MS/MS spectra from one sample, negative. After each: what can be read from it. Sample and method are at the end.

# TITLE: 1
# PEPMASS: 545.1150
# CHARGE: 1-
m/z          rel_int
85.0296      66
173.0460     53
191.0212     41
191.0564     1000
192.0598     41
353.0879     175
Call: Likely formula C22H26O16 ([M-H]-, ion C22H25O16-). Energy setting: 27.5.
Annotated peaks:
  85.0296 = C4H5O2-
  173.0460 = C7H9O5-
  191.0564 = C7H11O6-
  353.0879 = C16H17O9- (C6H8O7 lost)

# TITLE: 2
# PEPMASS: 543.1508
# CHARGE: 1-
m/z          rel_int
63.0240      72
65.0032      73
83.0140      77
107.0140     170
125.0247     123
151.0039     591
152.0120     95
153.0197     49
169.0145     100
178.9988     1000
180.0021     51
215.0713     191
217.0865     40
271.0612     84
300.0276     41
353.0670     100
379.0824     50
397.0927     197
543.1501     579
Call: Likely formula C27H28O12 ([M-H]-, ion C27H27O12-). Energy setting: 27.5.
Annotated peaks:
  63.0240 = C5H3-
  65.0032 = C4HO-
  83.0140 = C4H3O2-
  125.0247 = C6H5O3-
  153.0197 = C7H5O4-
  169.0145 = C7H5O5-
  215.0713 = C13H11O3-
  217.0865 = C13H13O3-
  271.0612 = C15H11O5-
  353.0670 = C19H13O7- (C8H14O5 lost)
  379.0824 = C21H15O7- (C6H12O5 lost)
  397.0927 = C21H17O8- (C6H10O4 lost)
  543.1501 = C27H27O12- precursor

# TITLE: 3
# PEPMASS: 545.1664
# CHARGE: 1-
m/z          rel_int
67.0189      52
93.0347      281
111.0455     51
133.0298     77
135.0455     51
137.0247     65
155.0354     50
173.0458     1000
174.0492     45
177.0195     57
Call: Likely formula C27H30O12 ([M-H]-, ion C27H29O12-). Energy setting: 27.5.
Annotated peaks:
  67.0189 = C4H3O-
  93.0347 = C6H5O-
  111.0455 = C6H7O2-
  133.0298 = C8H5O2-
  135.0455 = C8H7O2-
  137.0247 = C7H5O3-
  155.0354 = C7H7O4-
  173.0458 = C7H9O5-
  177.0195 = C9H5O4-

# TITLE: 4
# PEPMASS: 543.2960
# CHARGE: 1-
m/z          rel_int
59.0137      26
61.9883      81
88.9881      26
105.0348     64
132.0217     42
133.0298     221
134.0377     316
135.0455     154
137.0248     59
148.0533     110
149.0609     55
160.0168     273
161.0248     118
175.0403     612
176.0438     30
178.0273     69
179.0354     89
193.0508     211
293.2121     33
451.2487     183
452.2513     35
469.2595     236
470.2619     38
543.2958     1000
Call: The ion is C31H43O8-. Energy setting: 27.5.
Annotated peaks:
  59.0137 = C2H3O2-
  88.9881 = C2HO4-
  105.0348 = C7H5O-
  133.0298 = C8H5O2-
  134.0377 = C8H6O2-•
  135.0455 = C8H7O2-
  137.0248 = C7H5O3-
  148.0533 = C9H8O2-•
  149.0609 = C9H9O2-
  161.0248 = C9H5O3-
  175.0403 = C10H7O3-
  178.0273 = C9H6O4-•
  179.0354 = C9H7O4-
  193.0508 = C10H9O4-
  293.2121 = C18H29O3-
  451.2487 = C28H35O5- (C3H8O3 lost)
  469.2595 = C28H37O6- (C3H6O2 lost)
  543.2958 = C31H43O8- precursor

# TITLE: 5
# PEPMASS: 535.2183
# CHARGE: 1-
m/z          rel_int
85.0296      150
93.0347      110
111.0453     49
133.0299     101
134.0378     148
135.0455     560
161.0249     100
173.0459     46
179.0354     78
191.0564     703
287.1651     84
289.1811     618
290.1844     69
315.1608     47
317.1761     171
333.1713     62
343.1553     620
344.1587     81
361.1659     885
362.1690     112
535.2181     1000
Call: The ion is C27H35O11-. Likely class: Organooxygen compounds. Energy setting: 27.5.
Annotated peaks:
  85.0296 = C4H5O2-
  93.0347 = C6H5O-
  111.0453 = C6H7O2-
  133.0299 = C8H5O2-
  134.0378 = C8H6O2-•
  135.0455 = C8H7O2-
  161.0249 = C9H5O3-
  173.0459 = C7H9O5-
  179.0354 = C9H7O4-
  191.0564 = C7H11O6-
  287.1651 = C18H23O3-
  289.1811 = C18H25O3-
  315.1608 = C19H23O4-
  317.1761 = C19H25O4-
  333.1713 = C19H25O5-
  343.1553 = C20H23O5- (C7H12O6 lost)
  361.1659 = C20H25O6- (C7H10O5 lost)
  535.2181 = C27H35O11- precursor

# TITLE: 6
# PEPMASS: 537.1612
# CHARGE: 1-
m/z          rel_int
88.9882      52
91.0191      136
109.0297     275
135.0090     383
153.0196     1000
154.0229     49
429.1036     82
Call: Likely formula C25H30O13 ([M-H]-, ion C25H29O13-). Energy setting: 27.5.
Candidates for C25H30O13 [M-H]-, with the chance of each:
  0.08 O=C(OCc1ccccc1)c1c(O)cccc1OC1OC(COC2OCC(O)(CO)C2O)C(O)C(O)C1O
  0.06 O=C(OCc1ccccc1)c1c(O)cccc1OC1OC(CO)C(O)C(O)C1OC1OCC(O)(CO)C1O
  0.86 none of these
Annotated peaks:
  88.9882 = C2HO4-
  109.0297 = C6H5O2-
  153.0196 = C7H5O4-
  429.1036 = C18H21O12- (C7H8O lost)

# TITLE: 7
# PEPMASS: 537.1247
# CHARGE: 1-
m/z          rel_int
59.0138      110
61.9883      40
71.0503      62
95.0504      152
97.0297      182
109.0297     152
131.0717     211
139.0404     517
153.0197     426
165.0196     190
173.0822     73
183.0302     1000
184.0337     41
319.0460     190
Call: Likely formula C24H26O14 ([M-H]-, ion C24H25O14-). Energy setting: 27.5.
Annotated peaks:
  59.0138 = C2H3O2-
  71.0503 = C4H7O-
  95.0504 = C6H7O-
  97.0297 = C5H5O2-
  109.0297 = C6H5O2-
  131.0717 = C6H11O3-
  139.0404 = C7H7O3-
  153.0197 = C7H5O4-
  165.0196 = C8H5O4-
  173.0822 = C8H13O4-
  183.0302 = C8H7O5-
  319.0460 = C15H11O8-

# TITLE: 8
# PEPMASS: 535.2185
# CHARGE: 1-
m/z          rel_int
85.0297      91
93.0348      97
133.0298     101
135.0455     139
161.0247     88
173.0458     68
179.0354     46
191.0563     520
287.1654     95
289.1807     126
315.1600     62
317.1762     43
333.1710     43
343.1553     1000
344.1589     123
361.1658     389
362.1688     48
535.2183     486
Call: The ion is C27H35O11-. Energy setting: 27.5.
Annotated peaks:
  85.0297 = C4H5O2-
  93.0348 = C6H5O-
  133.0298 = C8H5O2-
  135.0455 = C8H7O2-
  161.0247 = C9H5O3-
  173.0458 = C7H9O5-
  179.0354 = C9H7O4-
  191.0563 = C7H11O6-
  287.1654 = C18H23O3-
  289.1807 = C18H25O3-
  315.1600 = C19H23O4-
  317.1762 = C19H25O4-
  333.1710 = C19H25O5-
  343.1553 = C20H23O5- (C7H12O6 lost)
  361.1658 = C20H25O6- (C7H10O5 lost)
  535.2183 = C27H35O11- precursor

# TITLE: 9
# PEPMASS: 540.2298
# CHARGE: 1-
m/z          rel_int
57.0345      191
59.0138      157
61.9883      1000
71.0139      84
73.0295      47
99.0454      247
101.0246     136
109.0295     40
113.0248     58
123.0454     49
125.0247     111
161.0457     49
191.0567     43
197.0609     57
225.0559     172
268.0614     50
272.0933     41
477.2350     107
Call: Precursor ion composition C22H38NO14-; no structure assigned. Energy setting: 27.5.
Annotated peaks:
  57.0345 = C3H5O-
  59.0138 = C2H3O2-
  71.0139 = C3H3O2-
  73.0295 = C3H5O2-
  99.0454 = C5H7O2-
  101.0246 = C4H5O3-
  109.0295 = C6H5O2-
  113.0248 = C5H5O3-
  123.0454 = C7H7O2-
  125.0247 = C6H5O3-
  161.0457 = C6H9O5-
  191.0567 = C7H11O6-
  197.0609 = C13H9O2-
  225.0559 = C14H9O3-
  268.0614 = C15H10NO4-
  272.0933 = C15H14NO4-

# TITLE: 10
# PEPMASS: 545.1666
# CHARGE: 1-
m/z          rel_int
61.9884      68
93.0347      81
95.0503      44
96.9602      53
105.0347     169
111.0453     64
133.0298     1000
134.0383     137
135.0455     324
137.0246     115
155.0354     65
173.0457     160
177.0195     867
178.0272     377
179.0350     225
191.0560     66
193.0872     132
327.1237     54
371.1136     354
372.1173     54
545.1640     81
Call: Likely formula C27H30O12 ([M-H]-, ion C27H29O12-). Energy setting: 27.5.
Annotated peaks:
  93.0347 = C6H5O-
  95.0503 = C6H7O-
  105.0347 = C7H5O-
  111.0453 = C6H7O2-
  133.0298 = C8H5O2-
  134.0383 = C8H6O2-•
  135.0455 = C8H7O2-
  137.0246 = C7H5O3-
  155.0354 = C7H7O4-
  173.0457 = C7H9O5-
  177.0195 = C9H5O4-
  178.0272 = C9H6O4-•
  179.0350 = C9H7O4-
  191.0560 = C7H11O6-
  193.0872 = C11H13O3-
  327.1237 = C19H19O5-
  371.1136 = C20H19O7- (C7H10O5 lost)
  545.1640 = C27H29O12- precursor

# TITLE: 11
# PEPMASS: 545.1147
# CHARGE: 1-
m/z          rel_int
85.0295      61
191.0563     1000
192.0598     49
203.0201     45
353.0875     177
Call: Likely formula C22H26O16 ([M-H]-, ion C22H25O16-). Energy setting: 27.5.
Annotated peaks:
  85.0295 = C4H5O2-
  191.0563 = C7H11O6-
  203.0201 = C7H7O7-
  353.0875 = C16H17O9- (C6H8O7 lost)

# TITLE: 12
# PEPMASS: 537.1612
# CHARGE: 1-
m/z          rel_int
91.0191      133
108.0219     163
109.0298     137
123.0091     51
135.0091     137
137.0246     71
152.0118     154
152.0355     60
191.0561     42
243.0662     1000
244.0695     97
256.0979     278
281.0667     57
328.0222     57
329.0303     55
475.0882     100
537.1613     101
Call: Likely formula C25H30O13 ([M-H]-, ion C25H29O13-). Energy setting: 27.5.
Annotated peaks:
  108.0219 = C6H4O2-•
  109.0298 = C6H5O2-
  137.0246 = C7H5O3-
  152.0118 = C7H4O4-•
  191.0561 = C7H11O6-
  243.0662 = C14H11O4-
  281.0667 = C13H13O7-
  329.0303 = C16H9O8-
  475.0882 = C22H19O12- (C3H10O lost)
  537.1613 = C25H29O13- precursor

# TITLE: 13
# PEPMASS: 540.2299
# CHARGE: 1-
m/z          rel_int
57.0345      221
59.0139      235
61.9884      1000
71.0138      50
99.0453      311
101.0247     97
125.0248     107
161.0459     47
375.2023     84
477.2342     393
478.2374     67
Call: Precursor ion composition C22H38NO14-; no structure assigned. Energy setting: 27.5.
Annotated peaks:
  57.0345 = C3H5O-
  59.0139 = C2H3O2-
  71.0138 = C3H3O2-
  99.0453 = C5H7O2-
  101.0247 = C4H5O3-
  125.0248 = C6H5O3-
  161.0459 = C6H9O5-
  375.2023 = C18H31O8- (C4H7NO6 lost)

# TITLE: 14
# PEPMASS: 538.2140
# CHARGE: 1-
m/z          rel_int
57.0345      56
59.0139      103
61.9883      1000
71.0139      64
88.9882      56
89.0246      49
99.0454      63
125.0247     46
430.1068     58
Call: Precursor ion composition C22H36NO14-; no structure assigned. Energy setting: 27.5.
Annotated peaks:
  57.0345 = C3H5O-
  59.0139 = C2H3O2-
  71.0139 = C3H3O2-
  88.9882 = C2HO4-
  89.0246 = C3H5O3-
  99.0454 = C5H7O2-
  125.0247 = C6H5O3-

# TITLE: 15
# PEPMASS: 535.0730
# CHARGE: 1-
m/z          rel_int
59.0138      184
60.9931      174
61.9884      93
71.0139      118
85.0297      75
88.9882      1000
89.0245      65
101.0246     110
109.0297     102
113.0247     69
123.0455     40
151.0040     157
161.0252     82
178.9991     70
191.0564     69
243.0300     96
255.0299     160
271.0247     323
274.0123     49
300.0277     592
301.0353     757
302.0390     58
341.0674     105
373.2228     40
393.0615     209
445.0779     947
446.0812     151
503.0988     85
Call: Likely formula C23H20O15 ([M-H]-, ion C23H19O15-). Energy setting: 27.5.
Annotated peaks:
  59.0138 = C2H3O2-
  60.9931 = CHO3-
  71.0139 = C3H3O2-
  85.0297 = C4H5O2-
  88.9882 = C2HO4-
  89.0245 = C3H5O3-
  101.0246 = C4H5O3-
  109.0297 = C6H5O2-
  113.0247 = C5H5O3-
  123.0455 = C7H7O2-
  161.0252 = C9H5O3-
  191.0564 = C7H11O6-
  243.0300 = C13H7O5-
  300.0277 = C15H8O7-•
  301.0353 = C15H9O7-
  341.0674 = C18H13O7- (C5H6O8 lost)
  393.0615 = C21H13O8- (C2H6O7 lost)
  445.0779 = C21H17O11- (C2H2O4 lost)

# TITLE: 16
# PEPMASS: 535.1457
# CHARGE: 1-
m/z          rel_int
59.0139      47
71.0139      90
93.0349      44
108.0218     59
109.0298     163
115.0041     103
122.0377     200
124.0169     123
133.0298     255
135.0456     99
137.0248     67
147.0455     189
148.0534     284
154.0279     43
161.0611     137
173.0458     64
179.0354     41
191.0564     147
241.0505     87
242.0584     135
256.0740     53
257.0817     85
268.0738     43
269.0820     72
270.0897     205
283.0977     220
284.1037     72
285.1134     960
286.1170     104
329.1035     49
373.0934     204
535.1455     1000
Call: Likely formula C25H28O13 ([M-H]-, ion C25H27O13-). Energy setting: 27.5.
Annotated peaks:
  59.0139 = C2H3O2-
  71.0139 = C3H3O2-
  93.0349 = C6H5O-
  109.0298 = C6H5O2-
  115.0041 = C4H3O4-
  122.0377 = C7H6O2-•
  124.0169 = C6H4O3-•
  133.0298 = C8H5O2-
  135.0456 = C8H7O2-
  137.0248 = C7H5O3-
  147.0455 = C9H7O2-
  148.0534 = C9H8O2-•
  161.0611 = C10H9O2-
  173.0458 = C7H9O5-
  179.0354 = C9H7O4-
  191.0564 = C7H11O6-
  241.0505 = C14H9O4-
  242.0584 = C14H10O4-•
  257.0817 = C15H13O4-
  269.0820 = C16H13O4-
  270.0897 = C16H14O4-•
  283.0977 = C17H15O4-
  285.1134 = C17H17O4-
  329.1035 = C18H17O6-
  373.0934 = C19H17O8- (C6H10O5 lost)
  535.1455 = C25H27O13- precursor

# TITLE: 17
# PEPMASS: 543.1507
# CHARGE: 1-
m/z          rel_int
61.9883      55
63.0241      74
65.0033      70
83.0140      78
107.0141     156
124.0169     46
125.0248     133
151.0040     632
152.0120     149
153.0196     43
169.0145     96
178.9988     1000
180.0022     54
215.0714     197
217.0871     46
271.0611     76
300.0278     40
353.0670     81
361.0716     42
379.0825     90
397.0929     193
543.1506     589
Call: Likely formula C27H28O12 ([M-H]-, ion C27H27O12-). Energy setting: 27.5.
Annotated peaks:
  63.0241 = C5H3-
  65.0033 = C4HO-
  83.0140 = C4H3O2-
  125.0248 = C6H5O3-
  152.0120 = C7H4O4-•
  153.0196 = C7H5O4-
  169.0145 = C7H5O5-
  215.0714 = C13H11O3-
  217.0871 = C13H13O3-
  271.0611 = C15H11O5-
  353.0670 = C19H13O7- (C8H14O5 lost)
  361.0716 = C21H13O6- (C6H14O6 lost)
  379.0825 = C21H15O7- (C6H12O5 lost)
  397.0929 = C21H17O8- (C6H10O4 lost)
  543.1506 = C27H27O12- precursor

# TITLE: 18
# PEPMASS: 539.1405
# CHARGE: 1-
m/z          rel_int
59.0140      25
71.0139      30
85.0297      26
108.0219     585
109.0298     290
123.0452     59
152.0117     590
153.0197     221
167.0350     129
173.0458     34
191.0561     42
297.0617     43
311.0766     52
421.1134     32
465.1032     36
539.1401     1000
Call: Likely formula C24H28O14 ([M-H]-, ion C24H27O14-). Energy setting: 27.5.
Annotated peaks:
  59.0140 = C2H3O2-
  71.0139 = C3H3O2-
  85.0297 = C4H5O2-
  108.0219 = C6H4O2-•
  109.0298 = C6H5O2-
  123.0452 = C7H7O2-
  152.0117 = C7H4O4-•
  153.0197 = C7H5O4-
  167.0350 = C8H7O4-
  173.0458 = C7H9O5-
  191.0561 = C7H11O6-
  297.0617 = C13H13O8-
  311.0766 = C14H15O8-
  421.1134 = C20H21O10- (C4H6O4 lost)
  465.1032 = C21H21O12- (C3H6O2 lost)
  539.1401 = C24H27O14- precursor

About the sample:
Source given for the study: Houttuynia cordata
MS platform: Q Exactive
Data set: Reference metabolome of Houttuynia cordata, several tissues, redundant spectra removed
